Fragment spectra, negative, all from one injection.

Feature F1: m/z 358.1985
- Abundant [over 25%]: 358.1985 [precursor] 243.1705 242.1874 [C12H24N3O2-] 115.0037 [C4H3O4-] 88.0404 [C3H6NO2-] 71.0138 [C3H3O2-]
- Less abundant [5 to 25%]: 314.2085 [C15H28N3O4-] 269.1137 [C12H17N2O5-] 225.1604 [C12H21N2O2-] 132.0302 [C4H6NO4-] 130.0874 [C6H12NO2-] 129.1034 [C6H13N2O-] 128.0353 [C5H6NO3-] 101.0247 [C4H5O3-] 98.0246 [C4H4NO2-] 89.0245 [C3H5O3-] 74.0248 [C2H4NO2-] 61.9883 59.0138 [C2H3O2-]
- Low abundance [up to 5%]: 314.1363 [C13H20N3O6-] 313.1405 [C14H21N2O6-] 244.1740 224.1764 207.1138 199.1819 [C11H23N2O-] 197.1659 [C11H21N2O-] 194.0824 [C10H12NO3-] 178.0499 168.1034 157.1345 [C8H17N2O-] 139.0884 136.0402 [C7H6NO2-] 134.0611 [C8H8NO-] 119.0350 113.0242 82.0661
Composition C16H28N3O6-; not identified further. Collision energy 27.5.

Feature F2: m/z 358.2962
- Abundant [over 25%]: 59.0138 [C2H3O2-]
- Low abundance [up to 5%]: 230.0149 180.8555 147.9147 142.8370 121.0302
Composition C20H40NO4-; not identified further. Collision energy 27.5.

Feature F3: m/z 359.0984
- Abundant [over 25%]: 197.0455 [C9H9O5-] 182.0221 [C8H6O5-•] 138.0323 [C7H6O3-•] 123.0089
- Less abundant [5 to 25%]: 315.1669 198.0489 166.9985 153.0557 [C8H9O3-]
- Low abundance [up to 5%]: 359.0957 [precursor] 143.1189 139.0360 130.0871 95.0138 59.0139
Ion C15H19O10-, likely [M-H]- of C15H20O10; structure open. Class: Tannins. Collision energy 27.5.

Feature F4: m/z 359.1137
- Abundant [over 25%]: 193.0505 [C10H9O4-] 165.0556 [C9H9O3-] 150.0322 [C8H6O3-•] 134.0374 [C8H6O2-•] 121.0296 [C7H5O2-]
- Less abundant [5 to 25%]: 359.1133 [precursor] 178.0267 160.0167 151.0352
- Low abundance [up to 5%]: 175.0399 [C10H7O3-] 166.0589 149.0609 [C9H9O2-] 137.0245 135.0446 133.0296 [C8H5O2-] 132.0217
Composition C19H19O7-; not identified further. Collision energy 27.5.

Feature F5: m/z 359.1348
- Abundant [over 25%]: 197.0454 [C9H9O5-] 182.0222 [C8H6O5-•] 138.0323 [C7H6O3-•] 137.0609 [C8H9O2-] 123.0089 59.0138 [C2H3O2-]
- Less abundant [5 to 25%]: 315.1672 174.0170 [C6H6O6-•] 166.9985 161.0457 [C6H9O5-] 153.0557 [C8H9O3-] 144.9093 130.0871 80.9652 79.9574 71.0138 [C3H3O2-]
- Low abundance [up to 5%]: 198.0486 173.0089 159.0297 143.1188 138.0639 113.0244 101.0243 [C4H5O3-] 95.0138 87.0563 85.0295 [C4H5O2-] 73.0293
Composition C16H23O9-; not identified further. Collision energy 27.5.

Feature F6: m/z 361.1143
- Abundant [over 25%]: 301.0927 [C13H17O8-] 175.0249 [C6H7O6-] 174.0171 [C6H6O6-•] 161.0457 [C6H9O5-] 139.0405 [C7H7O3-] 138.0323 [C7H6O3-•] 123.0088 71.0139 [C3H3O2-] 61.9883 59.0139 [C2H3O2-]
- Less abundant [5 to 25%]: 184.9401 181.0501 [C9H9O4-] 146.9052 135.0453 [C8H7O2-] 134.0475 124.0164 [C6H4O3-•] 115.0036 [C4H3O4-] 113.0357 113.0243 [C5H5O3-] 112.9372 101.0243 [C4H5O3-] 99.0086 [C4H3O3-] 96.9696 89.0246 [C3H5O3-] 87.0086 [C3H3O3-] 85.0295 [C4H5O2-] 83.0138 [C4H3O2-] 81.9530 80.9650 79.9574 78.9591 74.0248
- Low abundance [up to 5%]: 343.1240 180.0661 137.0249 [C7H5O3-] 82.9612
Composition C15H21O10-; not identified further. Class: Organooxygen compounds. Collision energy 27.5.

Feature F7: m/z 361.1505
- Abundant [over 25%]: 361.1502 [precursor] 199.0977 [C10H15O4-] 59.0138 [C2H3O2-]
- Less abundant [5 to 25%]: 265.0714 [C13H13O6-] 221.0817 181.0872 [C10H13O3-] 144.0069 [C5H4O5-•] 138.0197 119.0868 [C9H11-] 119.0351 [C4H7O4-] 113.0246 [C5H5O3-] 110.9577 101.0246 [C4H5O3-] 93.0711 [C7H9-] 89.0246 [C3H5O3-] 71.0138 [C3H3O2-]
- Low abundance [up to 5%]: 343.0983 275.1327 200.1007 188.0479 178.0641 163.0767 [C10H11O2-] 151.0222 144.9098 139.0230 135.0816 [C9H11O-] 107.0868 [C8H11-] 95.0141 [C5H3O2-] 87.0090 [C3H3O3-] 85.0295 [C4H5O2-] 83.0140 [C4H3O2-] 79.9572 72.9931 [C2HO3-] 61.9882 58.0059 57.0345 [C3H5O-]
Ion C16H25O9-, likely [M-H]- of C16H26O9; structure open. Collision energy 27.5.

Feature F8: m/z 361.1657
- Abundant [over 25%]: 361.1656 [precursor] 317.1755 [C19H25O4-] 231.1753 [C16H23O-]
- Less abundant [5 to 25%]: 318.1793 293.1754 275.1653 [C17H23O3-] 273.1857 [C18H25O2-] 233.1541 [C15H21O2-] 207.1751 191.1444 [C13H19O-] 167.1444 [C11H19O-] 125.0245 [C6H5O3-] 83.0140 [C4H3O2-]
- Low abundance [up to 5%]: 319.1549 [C18H23O5-] 277.1441 [C16H21O4-] 276.1689 274.1893 249.1868 245.1912 [C17H25O-] 234.1580 232.1787 225.1868 215.1434 208.1792 189.1653 [C14H21-] 171.1037 [C9H15O3-] 168.1473 133.0658 [C9H9O-] 123.0451 [C7H7O2-] 121.0660 81.0347 [C5H5O-] 79.0552 73.0118 65.0033 59.0137 [C2H3O2-] 57.0346 [C3H5O-]
Ion C20H25O6-, likely [M-H]- of C20H26O6; structure open. Collision energy 27.5.

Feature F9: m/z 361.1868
- Abundant [over 25%]: 361.1887 [precursor]
- Less abundant [5 to 25%]: 199.1338 [C11H19O3-] 165.0556 [C9H9O3-] 121.0296 [C7H5O2-] 113.0244 [C5H5O3-] 101.0244 [C4H5O3-] 89.0246 [C3H5O3-] 85.0296 [C4H5O2-] 73.0294 [C3H5O2-] 71.0138 [C3H3O2-] 59.0138 [C2H3O2-]
- Low abundance [up to 5%]: 346.1405 181.1234 [C11H17O2-] 179.0712 [C10H11O3-] 175.0250 [C6H7O6-] 161.0603 [C10H9O2-] 161.0453 [C6H9O5-] 159.0287 155.1077 [C9H15O2-] 147.0450 [C9H7O2-] 122.0372 [C7H6O2-•] 119.0351 [C4H7O4-] 111.0813 [C7H11O-] 109.0295 [C6H5O2-] 99.0087 [C4H3O3-] 97.0295 [C5H5O2-] 93.0351 [C6H5O-] 87.0088 [C3H3O3-] 86.0007 83.0139 [C4H3O2-] 72.9930 [C2HO3-] 72.9751 61.9883 58.0060 57.0345 [C3H5O-] 55.0187 [C3H3O-]
Composition C17H29O8-; not identified further. Collision energy 27.5.

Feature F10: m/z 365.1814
- Abundant [over 25%]: 59.0138 [C2H3O2-]
- Less abundant [5 to 25%]: 323.1709 161.0456 [C6H9O5-] 113.0245 [C5H5O3-] 101.0244 [C4H5O3-] 89.0245 [C3H5O3-] 85.0295 [C4H5O2-] 73.0295 [C3H5O2-] 71.0138 [C3H3O2-]
- Low abundance [up to 5%]: 365.1845 [precursor] 305.1610 179.0564 161.1188 143.0353 129.0922 119.0350 [C4H7O4-] 99.0089 [C4H3O3-] 83.0138 [C4H3O2-]
Level 3: related to the [M-H]- ion of 2-(6-hydroxy-2,6-dimethylocta-2,7-dienoxy)-6-(hydroxymethyl)oxane-3,4,5-triol, C=CC(C)(O)CCC=C(C)COC1OC(CO)C(O)C(O)C1O, with +H2O2 (+34.0055 Da). So [M-H]- of C16H30O9. Most simply two hydroxyls across a double bond, position undetermined. Treat the relationship as a lead only. Collision energy 27.5.

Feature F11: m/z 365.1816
- Abundant [over 25%]: 365.1814 [precursor] 203.1287 [C10H19O4-] 59.0138 [C2H3O2-]
- Less abundant [5 to 25%]: 157.1234 [C9H17O2-] 119.0350 [C4H7O4-] 113.0245 [C5H5O3-] 101.0245 [C4H5O3-] 89.0245 [C3H5O3-] 71.0138 [C3H3O2-]
- Low abundance [up to 5%]: 245.1394 204.1322 199.1338 [C11H19O3-] 187.1330 185.1180 177.0343 155.1082 [C9H15O2-] 145.8973 143.0463 127.1132 [C8H15O-] 87.0089 85.0294 [C4H5O2-] 83.0136 79.9573 72.9928 58.0059 57.0344
Composition C16H29O9-; not identified further. Collision energy 27.5.

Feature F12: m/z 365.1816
- Abundant [over 25%]: 365.1815 [precursor] 203.1288 [C10H19O4-] 59.0138 [C2H3O2-]
- Less abundant [5 to 25%]: 204.0664 186.0560 157.1234 [C9H17O2-] 142.0663 119.0352 [C4H7O4-] 113.0246 [C5H5O3-] 101.0245 [C4H5O3-] 89.0245 [C3H5O3-] 71.0138 [C3H3O2-]
- Low abundance [up to 5%]: 245.1396 204.1324 199.1342 187.1337 185.1182 [C10H17O3-] 158.0610 155.1076 [C9H15O2-] 127.1129 116.0505 113.0972 95.0140 87.0088 85.0296 [C4H5O2-] 83.0138 75.0088 73.0294 72.9931 58.0059 57.0345
Ion C16H29O9-, likely [M-H]- of C16H30O9; structure open. Collision energy 27.5.

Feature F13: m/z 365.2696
- Abundant [over 25%]: 365.2696 [precursor]
- Less abundant [5 to 25%]: 347.2598 [C22H35O3-] 279.1967 [C17H27O3-]
- Low abundance [up to 5%]: 348.2621 280.2001 277.2173 [C18H29O2-] 261.1858 199.1339 [C11H19O3-] 137.8414 118.0662 94.9402 85.0660 [C5H9O-] 59.0138
Composition C22H37O4-; not identified further. Collision energy 27.5.

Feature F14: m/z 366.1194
- Abundant [over 25%]: 366.1195 [precursor] 204.0665 [C11H10NO3-] 186.0560 [C11H8NO2-] 142.0662 [C10H8N-]
- Less abundant [5 to 25%]: 204.1320 158.0610 [C10H8NO-] 143.0698 116.0506 [C8H6N-] 101.0245 [C4H5O3-] 89.0245 [C3H5O3-] 71.0139 [C3H3O2-] 59.0138 [C2H3O2-]
- Low abundance [up to 5%]: 246.0777 205.0696 203.1290 187.0593 130.0661 119.0349 113.0245 [C5H5O3-] 85.0295 75.0087 72.9932
Ion C17H20NO8-, likely [M-H]- of C17H21NO8; structure open. Class: Indoles and derivatives. Collision energy 27.5.
Candidates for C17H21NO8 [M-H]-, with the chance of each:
- O=C(O)C(Cc1c[nH]c2ccccc12)OC1OC(CO)C(O)C(O)C1O (in silico) (0.22)
- O=C(OC1OC(CO)C(O)C(O)C1O)C(O)Cc1cc2ccccc2[nH]1 (0.05)
- not listed (0.73)

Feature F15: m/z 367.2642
- Abundant [over 25%]: 367.2640 [precursor] 205.1597 [C14H21O-] 149.0972 [C10H13O-]
- Less abundant [5 to 25%]: 206.1631 150.1007
- Low abundance [up to 5%]: 133.0661
Ion C25H35O2-, likely [M-H]- of C25H36O2; structure open. Class: Benzene and substituted derivatives. Collision energy 27.5.
Candidates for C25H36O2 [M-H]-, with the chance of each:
- CC(C)(C)CC(C)(C)c1ccc(O)c(Cc2cc(C(C)(C)C)ccc2O)c1 (in silico) (0.18)
- CC(C)(C)c1cc(Cc2cccc(C(C)(C)C)c2O)c(O)c(C(C)(C)C)c1 (0.04)
- CC(C)(C)c1ccc(O)c(Cc2cc(C(C)(C)C)cc(C(C)(C)C)c2O)c1 (in silico) (0.03)
- not listed (0.75)

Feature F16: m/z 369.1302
- Abundant [over 25%]: 199.0876 [C12H11N2O-] 169.0771 [C11H9N2-] 158.0611 [C10H8NO-] 142.0662 [C10H8N-]
- Less abundant [5 to 25%]: 279.0987 [C13H15N2O5-] 249.0885 [C12H13N2O4-] 211.0885 [C13H11N2O-] 202.0510 [C11H8NO3-] 200.0908 190.0506 [C10H8NO3-] 188.0712 [C11H10NO2-] 185.0482 [C11H7NO2-•] 181.0771 [C12H9N2-] 170.0806 170.0612 [C11H8NO-] 168.0454 [C11H6NO-] 167.0612 [C11H7N2-] 146.0615 [C9H8NO-] 144.0456 [C9H6NO-] 131.0376 116.0505 [C8H6N-] 73.0295 [C3H5O2-] 72.0091 [C2H2NO2-]
- Low abundance [up to 5%]: 369.1290 [precursor] 352.1024 261.0874 243.0771 231.0774 217.0980 184.0403 169.0536 162.0558 145.0532 101.0244 71.0137 69.9759
Formula C16H22N2O8 ([M-H]-), rings plus double bonds: 7. No structure assigned. Collision energy 27.5.

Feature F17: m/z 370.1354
- Abundant [over 25%]: 61.9883
- Less abundant [5 to 25%]: 307.1396 145.0870 [C7H13O3-] 130.0875 [C6H12NO2-] 59.0138 [C2H3O2-]
- Low abundance [up to 5%]: 143.1191 101.0246 89.0246 71.0139
Formula only (level 4): ion C13H24NO11-; adduct uncertain. Collision energy 27.5.

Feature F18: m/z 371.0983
- Abundant [over 25%]: 371.0981 [precursor] 265.0716 [C13H13O6-] 247.0606 235.0610 [C12H11O5-] 149.0609 [C9H9O2-] 148.0531 [C9H8O2-•] 87.0087 [C3H3O3-]
- Less abundant [5 to 25%]: 353.0874 [C16H17O9-] 325.0927 [C15H17O8-] 266.0760 236.0643 232.0380 [C12H8O5-•] 219.0658 [C12H11O4-] 204.0424 191.0713 [C11H11O3-] 188.0471 179.0711 [C10H11O3-] 176.0480 [C10H8O3-•] 175.0400 [C10H7O3-] 164.0476 [C9H8O3-•] 163.0399 [C9H7O3-] 161.0604 [C10H9O2-] 161.0243 [C9H5O3-] 151.0400 [C8H7O3-] 146.0372 [C9H6O2-•] 136.0166 [C7H4O3-•] 135.0451 [C8H7O2-] 134.0376 [C8H6O2-•] 85.0296 [C4H5O2-] 73.0294 [C3H5O2-] 71.0140 [C3H3O2-]
- Low abundance [up to 5%]: 209.0302 [C6H9O8-] 207.0658 [C11H11O4-] 177.0550 162.0320 61.9882
Composition C16H19O10-; not identified further. Collision energy 27.5.

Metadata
Source given for the study: Allium macrostemon
Mass spectrometer: Q Exactive
Title: Reference metabolome of Allium macrostemon, several tissues, redundant spectra removed
